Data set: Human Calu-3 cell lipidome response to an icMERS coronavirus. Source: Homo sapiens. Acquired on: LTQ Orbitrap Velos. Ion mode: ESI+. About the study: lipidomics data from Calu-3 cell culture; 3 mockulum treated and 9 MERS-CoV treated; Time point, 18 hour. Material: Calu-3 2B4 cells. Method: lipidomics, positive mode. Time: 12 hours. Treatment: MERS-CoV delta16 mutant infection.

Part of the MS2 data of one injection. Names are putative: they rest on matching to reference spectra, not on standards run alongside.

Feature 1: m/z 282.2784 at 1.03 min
top (> 50 %): 282.279 [C18H36NO+ precursor]. high (20–50 %): 265.252 [C18H33O+ loss of NH3] / 247.242 [C18H31+ loss of H2O + NH3]. mid (5–20 %): 177.164 / 163.148 / 149.132 [C11H17+] / 142.123 [C8H16NO+] / 135.117 [C10H15+] / 128.107 [C7H14NO+] / 121.101 [C9H13+] / 114.091 [C6H12NO+] / 111.117 [C8H15+] / 109.101 [C8H13+] / 100.075 [C5H10NO+] / 97.101 [C7H13+] / 95.085 [C7H11+]. low (≤ 5 %): 156.138 [C9H18NO+] / 125.096 [C8H13O+].
Annotation?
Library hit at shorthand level: FA 18:1 amide | C18H35NO | [M+H]+. Belongs to fatty acid amide.

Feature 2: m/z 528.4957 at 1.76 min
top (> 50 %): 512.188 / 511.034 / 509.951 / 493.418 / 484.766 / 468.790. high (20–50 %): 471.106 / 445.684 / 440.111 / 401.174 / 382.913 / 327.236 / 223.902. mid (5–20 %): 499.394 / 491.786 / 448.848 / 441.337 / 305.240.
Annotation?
No confident match or formula.

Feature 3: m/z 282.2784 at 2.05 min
top (> 50 %): 282.279 [C18H36NO+ precursor]. high (20–50 %): 265.253 [C18H33O+ loss of NH3] / 247.242 [C18H31+ loss of H2O + NH3]. mid (5–20 %): 163.148 / 149.132 [C11H17+] / 142.123 [C8H16NO+] / 135.117 [C10H15+] / 128.107 [C7H14NO+] / 121.101 [C9H13+] / 114.091 [C6H12NO+] / 111.117 [C8H15+] / 109.101 [C8H13+] / 100.075 [C5H10NO+] / 97.101 [C7H13+] / 95.085 [C7H11+]. low (≤ 5 %): 156.138 [C9H18NO+] / 139.112 [C9H15O+] / 123.117 [C9H15+].
Annotation?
[M+H]+ of FA 18:1 amide, C18H35NO; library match, given at the level the spectrum supports. (fatty acid amide)

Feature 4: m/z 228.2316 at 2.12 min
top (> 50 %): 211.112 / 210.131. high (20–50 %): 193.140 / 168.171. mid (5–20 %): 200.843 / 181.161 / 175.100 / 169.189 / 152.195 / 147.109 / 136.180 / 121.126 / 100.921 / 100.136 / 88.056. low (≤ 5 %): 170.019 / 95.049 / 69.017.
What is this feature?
No confident match or formula.

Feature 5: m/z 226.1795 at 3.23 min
top (> 50 %): 226.180 [C13H24NO2+ precursor] / 208.170 [C13H22NO+ loss of H2O] / 180.175 [C12H22N+ loss of CH2O2]. high (20–50 %): 198.185 [C12H24NO+ loss of CO] / 163.148 [C12H19+ loss of CH5NO2]. mid (5–20 %): 209.154 [C13H21O2+ loss of NH3] / 194.115 / 181.159 [C12H21O+ loss of CH3NO] / 173.132 [C13H17+ loss of 2 H2O + NH3] / 121.101 [C9H13+] / 107.085 [C8H11+] / 95.085 [C7H11+]. low (≤ 5 %): 190.159 [C13H20N+ loss of 2 H2O] / 138.128 / 124.112 [C8H14N+] / 114.091 [C6H12NO+] / 111.080 [C7H11O+] / 97.101 [C7H13+].
Best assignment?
Composition C13H24NO2+; not identified further.

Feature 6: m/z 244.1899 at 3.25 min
top (> 50 %): 226.180 [C13H24NO2+ loss of H2O]. high (20–50 %): 208.170 [C13H22NO+ loss of 2 H2O]. mid (5–20 %): 227.129 / 198.187 / 182.072 / 181.120 / 180.175 [C12H22N+ loss of CH2O2 + H2O] / 163.147 [C12H19+ loss of CH7NO3] / 95.085 [C7H11+]. low (≤ 5 %): 227.164 [C13H23O3+ loss of NH3] / 194.816 / 166.933 / 148.103 / 130.058.
Which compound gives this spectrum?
Likely formula C13H25NO3 ([M+H]+, ion C13H26NO3+).
Chance of each structure for C13H25NO3 [M+H]+: 0.08 13-amino-13-oxotridecanoic acid, NC(=O)CCCCCCCCCCCC(=O)O (in silico); 0.05 N-Undecanoylglycine, CCCCCCCCCCC(=O)NCC(=O)O; 0.04 NCCCC(=O)CCCCCCCCC(=O)O (in silico); 0.83 none of these

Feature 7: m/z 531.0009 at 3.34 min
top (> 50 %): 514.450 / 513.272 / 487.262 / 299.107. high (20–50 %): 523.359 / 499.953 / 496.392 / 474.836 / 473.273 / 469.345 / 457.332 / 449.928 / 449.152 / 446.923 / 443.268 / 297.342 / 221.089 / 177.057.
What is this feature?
Not annotated.

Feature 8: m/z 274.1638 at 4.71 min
top (> 50 %): 239.128 [C13H19O4+ loss of H2O + NH3] / 221.117 [C13H17O3+ loss of 2 H2O + NH3] / 211.133 [C12H19O3+ loss of CH5NO2] / 193.122 [C12H17O2+ loss of CH7NO3]. high (20–50 %): 257.190 / 257.138 [C13H21O5+ loss of NH3] / 113.060 [C6H9O2+] / 111.080 [C7H11O+]. mid (5–20 %): 239.180 / 218.129 / 183.139 [C11H19O2+ loss of C2H5NO3] / 169.123 [C10H17O2+] / 159.116 [C12H15+] / 147.117 [C11H15+] / 145.101 [C11H13+] / 128.953 / 111.044 [C6H7O2+] / 101.060 [C5H9O2+].
What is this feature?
Likely formula C13H20O5 ([M+NH4]+, ion C13H24NO5+).
Chance of each structure for C13H20O5 [M+NH4]+: 0.37 CC1CC(C)(C2OC(=O)C(C)C(O)C2C)OC1=O; 0.08 CC(=O)C1(C)CC2(O)CC(C)(C(C)=O)OC2(C)O1; 0.55 none of these

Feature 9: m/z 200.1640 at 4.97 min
top (> 50 %): 200.164 [C11H22NO2+ precursor] / 183.138 [C11H19O2+ loss of NH3]. high (20–50 %): 147.117 [C11H15+ loss of 2 H2O + NH3] / 137.132 [C10H17+ loss of CH5NO2]. mid (5–20 %): 182.154 [C11H20NO+ loss of H2O] / 165.127 [C11H17O+ loss of H2O + NH3] / 155.143 [C10H19O+ loss of CH3NO] / 123.116 [C9H15+ loss of C2H7NO2] / 107.085 [C8H11+ loss of C3H11NO2] / 95.085 [C7H11+]. low (≤ 5 %): 172.169 / 157.975 / 155.016 / 121.101 / 119.085 / 105.069 [C8H9+ loss of C3H13NO2] / 97.101 / 91.054.
Annotation?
Composition C11H22NO2+; not identified further.

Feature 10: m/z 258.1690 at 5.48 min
top (> 50 %): 223.133 [C13H19O3+ loss of H2O + NH3] / 113.059 [C6H9O2+] / 111.080 [C7H11O+]. high (20–50 %): 241.144 [C13H21O4+ loss of NH3] / 195.138 [C12H19O2+ loss of CH5NO2]. mid (5–20 %): 205.122 [C13H17O2+ loss of 2 H2O + NH3] / 177.126. low (≤ 5 %): 240.855 / 207.130 / 163.149 / 149.864 / 141.943 / 100.915.
What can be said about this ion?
Composition C13H24NO4+; not identified further. Likely class: Lactones.

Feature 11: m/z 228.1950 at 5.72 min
top (> 50 %): 228.196 [C13H26NO2+ precursor] / 211.169 [C13H23O2+ loss of NH3] / 210.185 [C13H24NO+ loss of H2O] / 193.159 [C13H21O+ loss of H2O + NH3] / 175.148 [C13H19+ loss of 2 H2O + NH3] / 109.101 [C8H13+] / 95.085 [C7H11+]. mid (5–20 %): 165.164 [C12H21+ loss of CH5NO2] / 151.148 [C11H19+ loss of C2H7NO2] / 147.117 [C11H15+ loss of C2H11NO2] / 137.096 / 135.117 [C10H15+ loss of C3H11NO2] / 133.101 [C10H13+ loss of C3H13NO2] / 123.116 [C9H15+] / 119.085 [C9H11+] / 111.080 [C7H11O+] / 97.101 [C7H13+] / 97.065 [C6H9O+].
What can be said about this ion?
Composition C13H26NO2+; not identified further. Likely class: Fatty Acyls.

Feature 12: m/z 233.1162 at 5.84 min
top (> 50 %): 233.117 [C14H17O3+ precursor] / 187.112 [C13H15O+ loss of CH2O2]. high (20–50 %): 215.107 [C14H15O2+ loss of H2O] / 111.044 [C6H7O2+]. mid (5–20 %): 205.122 [C13H17O2+ loss of CO] / 191.107 [C12H15O2+ loss of C2H2O] / 159.081 [C11H11O+ loss of C3H6O2] / 149.060 [C9H9O2+ loss of C5H8O] / 135.080 [C9H11O+ loss of C5H6O2]. low (≤ 5 %): 215.144 / 205.086 / 191.143 / 189.127 / 187.073 / 175.075 / 161.096 / 123.080 [C8H11O+] / 95.049 [C6H7O+].
Which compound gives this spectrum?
Likely formula C14H16O3 ([M+H]+, ion C14H17O3+).

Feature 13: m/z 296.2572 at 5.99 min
top (> 50 %): 279.232 [C18H31O2+ loss of NH3]. high (20–50 %): 296.257 [C18H34NO2+ precursor] / 261.221 [C18H29O+ loss of H2O + NH3] / 135.117 [C10H15+] / 109.101 [C8H13+] / 95.085 [C7H11+]. mid (5–20 %): 279.196 / 251.237 [C17H31O+ loss of CH3NO] / 243.210 [C18H27+ loss of 2 H2O + NH3] / 233.226 [C17H29+ loss of CH5NO2] / 167.143 [C11H19O+] / 153.127 [C10H17O+] / 149.132 [C11H17+] / 133.101 [C10H13+] / 127.112 [C8H15O+] / 123.117 [C9H15+] / 121.101 [C9H13+] / 113.096 [C7H13O+].
Identity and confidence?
Composition C18H34NO2+; not identified further.

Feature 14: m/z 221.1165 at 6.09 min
top (> 50 %): 99.044 [C5H7O2+]. mid (5–20 %): 221.117 [C13H17O3+ precursor] / 203.107 [C13H15O2+ loss of H2O] / 175.112 [C12H15O+ loss of CH2O2] / 149.060 [C9H9O2+ loss of C4H8O] / 147.080 [C10H11O+ loss of C3H6O2]. low (≤ 5 %): 203.143 / 179.143 / 179.106 / 175.075 [C11H11O2+ loss of C2H6O] / 163.112 / 161.132 / 161.096 / 150.063 / 142.996 / 135.080 / 133.065 / 118.984.
What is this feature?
Composition C13H17O3+; not identified further.

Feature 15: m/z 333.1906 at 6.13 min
top (> 50 %): 333.192 [C17H25N4O3+ precursor] / 315.181 [C17H23N4O2+ loss of H2O]. high (20–50 %): 259.119 [C13H15N4O2+ loss of C4H10O]. mid (5–20 %): 249.135 [C12H17N4O2+ loss of C5H8O]. low (≤ 5 %): 277.129 [C13H17N4O3+ loss of C4H8].
Annotation?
Likely formula C17H24N4O3 ([M+H]+, ion C17H25N4O3+).
Chance of each structure for C17H24N4O3 [M+H]+: 0.13 CN(C)c1cc2c(cc1NC(=O)C(C)(C)C)n(C)c(=O)c(=O)n2C; 0.07 CC(C)c1cnc2c(c1NC(=O)C(C)(C)C)c(=O)n(C)c(=O)n2C; 0.05 CCCc1cnc2c(c1NC(=O)C(C)(C)C)c(=O)n(C)c(=O)n2C; 0.75 none of these

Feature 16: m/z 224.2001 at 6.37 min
top (> 50 %): 224.201 [C14H26NO+ precursor] / 207.174 [C14H23O+ loss of NH3] / 189.164 [C14H21+ loss of H2O + NH3]. mid (5–20 %): 165.164 [C12H21+ loss of C2H5NO] / 165.055 / 163.148 [C12H19+ loss of C2H7NO] / 147.117 [C11H15+ loss of C3H11NO] / 133.101 / 123.117 [C9H15+] / 119.085 [C9H11+] / 114.091 [C6H12NO+] / 109.101 [C8H13+] / 95.085 [C7H11+]. low (≤ 5 %): 161.132 [C12H17+ loss of C2H9NO] / 150.063 / 128.107 [C7H14NO+ loss of C7H12] / 121.101 [C9H13+] / 107.085 [C8H11+].
What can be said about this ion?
Composition C14H26NO+; not identified further.

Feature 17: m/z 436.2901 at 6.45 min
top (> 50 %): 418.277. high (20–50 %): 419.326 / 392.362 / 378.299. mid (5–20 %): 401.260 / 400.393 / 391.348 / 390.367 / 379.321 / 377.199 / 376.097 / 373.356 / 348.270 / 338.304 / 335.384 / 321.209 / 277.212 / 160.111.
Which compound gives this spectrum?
No confident match or formula.

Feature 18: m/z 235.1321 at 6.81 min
top (> 50 %): 113.060 [C6H9O2+]. high (20–50 %): 235.133 [C14H19O3+ precursor]. mid (5–20 %): 217.123 [C14H17O2+ loss of H2O] / 189.127 [C13H17O+ loss of CH2O2] / 175.112 [C12H15O+ loss of C2H4O2]. low (≤ 5 %): 217.158 / 216.110 / 202.123 / 193.021 / 179.107 / 177.127 / 167.070 [C9H11O3+ loss of C5H8] / 165.091 / 161.096 / 149.060 [C9H9O2+ loss of C5H10O] / 135.080 [C9H11O+] / 128.954 / 95.049 [C6H7O+].
Best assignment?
Composition C14H19O3+; not identified further.

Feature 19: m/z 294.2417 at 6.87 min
top (> 50 %): 277.216 [C18H29O2+ loss of NH3]. high (20–50 %): 294.242 [C18H32NO2+ precursor]. mid (5–20 %): 259.205 [C18H27O+ loss of H2O + NH3] / 249.221 [C17H29O+ loss of CH3NO] / 179.143 [C12H19O+] / 165.127 [C11H17O+] / 161.132 [C12H17+] / 151.112 [C10H15O+] / 135.117 [C10H15+] / 125.096 [C8H13O+] / 121.101 [C9H13+] / 109.101 [C8H13+] / 107.085 [C8H11+]. low (≤ 5 %): 241.195 [C18H25+ loss of 2 H2O + NH3] / 149.132 [C11H17+] / 147.117 [C11H15+] / 139.112 [C9H15O+] / 133.101 [C10H13+].
Identity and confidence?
Composition C18H32NO2+; not identified further.

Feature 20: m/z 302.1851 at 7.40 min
top (> 50 %): 302.186 [C17H24N3O2+ precursor] / 275.175 [C16H23N2O2+ loss of HCN]. mid (5–20 %): 218.129 [C12H16N3O+ loss of C5H8O]. low (≤ 5 %): 260.152 / 228.113 / 219.113.
Which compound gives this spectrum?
Likely formula C17H23N3O2 ([M+H]+, ion C17H24N3O2+).

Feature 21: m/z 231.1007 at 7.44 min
top (> 50 %): 231.101 [C14H15O3+ precursor] / 149.060 [C9H9O2+ loss of C5H6O]. mid (5–20 %): 213.091 [C14H13O2+ loss of H2O] / 203.143 / 203.107 [C13H15O2+ loss of CO] / 203.070 [C12H11O3+ loss of C2H4] / 175.112 [C12H15O+ loss of C2O2] / 175.075 [C11H11O2+ loss of C3H4O] / 161.096 [C11H13O+ loss of C3H2O2] / 147.080 [C10H11O+ loss of C4H4O2] / 135.080 [C9H11O+ loss of C5H4O2] / 133.065 [C9H9O+ loss of C5H6O2] / 121.028 [C7H5O2+]. low (≤ 5 %): 189.127 / 189.091 / 159.080 / 109.065 / 107.049.
Identity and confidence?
Composition C14H15O3+; not identified further.

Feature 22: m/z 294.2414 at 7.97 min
top (> 50 %): 277.241 [C18H31NO+•]. mid (5–20 %): 276.238 / 259.225 / 210.122 / 209.125 / 170.069. low (≤ 5 %): 275.217 / 241.265 / 219.137 / 211.173 / 196.244 / 182.154 / 179.150 / 175.099 / 168.094 / 156.011.
What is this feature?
Composition C18H32NO2+; not identified further.

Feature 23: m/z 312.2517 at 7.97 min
top (> 50 %): 295.227 [C18H31O3+ loss of NH3] / 277.216 [C18H29O2+ loss of H2O + NH3]. high (20–50 %): 294.242 [C18H32NO2+ loss of H2O] / 196.141. mid (5–20 %): 276.204 / 259.206 [C18H27O+ loss of 2 H2O + NH3] / 231.210 [C17H27+ loss of CH7NO3] / 195.138 [C12H19O2+] / 179.143 [C12H19O+] / 165.054 / 161.132 [C12H17+] / 149.132 [C11H17+] / 140.143 / 128.953 / 123.117 [C9H15+] / 121.101 [C9H13+] / 109.101 [C8H13+] / 95.085 [C7H11+].
Annotation?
Composition C18H34NO3+; not identified further.

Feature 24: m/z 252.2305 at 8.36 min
top (> 50 %): 252.232 [C16H30NO+ precursor] / 235.206 [C16H27O+ loss of NH3]. high (20–50 %): 217.195 [C16H25+ loss of H2O + NH3]. mid (5–20 %): 151.148 [C11H19+] / 137.132 [C10H17+] / 135.117 [C10H15+] / 109.101 [C8H13+] / 95.085 [C7H11+]. low (≤ 5 %): 220.112 / 193.195 [C14H25+ loss of C2H5NO] / 161.132 / 147.117 / 142.123 [C8H16NO+] / 133.101 [C10H13+] / 128.107 [C7H14NO+] / 123.117 [C9H15+] / 121.101 [C9H13+] / 114.091 [C6H12NO+].
What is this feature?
Composition C16H30NO+; not identified further. Likely class: Fatty Acyls.

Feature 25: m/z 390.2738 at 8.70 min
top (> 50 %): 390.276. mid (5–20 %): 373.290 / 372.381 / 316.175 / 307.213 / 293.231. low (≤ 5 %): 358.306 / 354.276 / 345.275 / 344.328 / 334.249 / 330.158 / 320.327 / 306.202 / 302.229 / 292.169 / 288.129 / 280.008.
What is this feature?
No annotation.

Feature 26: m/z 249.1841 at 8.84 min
top (> 50 %): 249.185 [C16H25O2+ precursor]. high (20–50 %): 175.112 [C12H15O+ loss of C4H10O] / 135.080 [C9H11O+]. mid (5–20 %): 231.174 [C16H23O+ loss of H2O] / 231.138 / 193.122 [C12H17O2+ loss of C4H8] / 151.075 [C9H11O2+ loss of C7H14] / 149.096 [C10H13O+] / 109.101 [C8H13+]. low (≤ 5 %): 189.127 [C13H17O+ loss of C3H8O] / 179.107 [C11H15O2+ loss of C5H10] / 177.127 [C12H17O+ loss of C4H8O] / 165.091 [C10H13O2+ loss of C6H12] / 163.112 [C11H15O+ loss of C5H10O] / 161.096 [C11H13O+ loss of C5H12O] / 149.060 [C9H9O2+] / 147.080 [C10H11O+] / 107.049 [C7H7O+].
What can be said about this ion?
Composition C16H25O2+; not identified further.

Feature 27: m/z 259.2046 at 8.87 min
top (> 50 %): 259.205 [C18H27O+ precursor]. mid (5–20 %): 241.195 [C18H25+ loss of H2O] / 175.148 [C13H19+ loss of C5H8O] / 161.132 [C12H17+ loss of C6H10O] / 159.117 [C12H15+] / 149.060 / 147.117 [C11H15+] / 133.101 [C10H13+]. low (≤ 5 %): 217.159 [C15H21O+ loss of C3H6] / 215.143 [C15H19O+ loss of C3H8] / 199.148 [C15H19+ loss of C3H8O] / 189.127 [C13H17O+ loss of C5H10] / 185.132 [C14H17+ loss of C4H10O] / 173.132 [C13H17+ loss of C5H10O] / 171.117 [C13H15+ loss of C5H12O] / 145.101 [C11H13+] / 119.085 [C9H11+] / 105.069 [C8H9+].
What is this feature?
Composition C18H27O+; not identified further.

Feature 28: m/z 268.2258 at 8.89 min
top (> 50 %): 251.200 [C16H27O2+ loss of NH3]. high (20–50 %): 268.227 [C16H30NO2+ precursor] / 233.190 [C16H25O+ loss of H2O + NH3] / 135.117 [C10H15+]. mid (5–20 %): 223.206 [C15H27O+ loss of CH3NO] / 215.179 [C16H23+ loss of 2 H2O + NH3] / 205.195 [C15H25+ loss of CH5NO2] / 167.143 [C11H19O+] / 153.127 [C10H17O+] / 141.091 [C8H13O2+] / 125.096 [C8H13O+] / 123.117 [C9H15+] / 121.101 [C9H13+] / 119.085 [C9H11+] / 113.096 [C7H13O+] / 109.101 [C8H13+] / 99.080 [C6H11O+] / 95.085 [C7H11+].
Identity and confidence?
Composition C16H30NO2+; not identified further.

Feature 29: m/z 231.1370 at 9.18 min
top (> 50 %): 231.138 [C15H19O2+ precursor]. mid (5–20 %): 203.143 [C14H19O+ loss of CO] / 175.112 [C12H15O+ loss of C3H4O]. low (≤ 5 %): 213.127 [C15H17O+ loss of H2O] / 203.107 [C13H15O2+ loss of C2H4] / 189.127 [C13H17O+ loss of C2H2O] / 185.132 [C14H17+ loss of CH2O2] / 175.075 [C11H11O2+ loss of C4H8] / 175.015 / 161.096 [C11H13O+ loss of C4H6O] / 149.096 [C10H13O+ loss of C5H6O] / 149.059 [C9H9O2+ loss of C6H10] / 147.117 [C11H15+ loss of C4H4O2] / 147.080 [C10H11O+ loss of C5H8O] / 135.080 [C9H11O+ loss of C6H8O] / 133.065 / 109.101 [C8H13+] / 109.028 [C6H5O2+].
What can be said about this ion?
Composition C15H19O2+; not identified further.
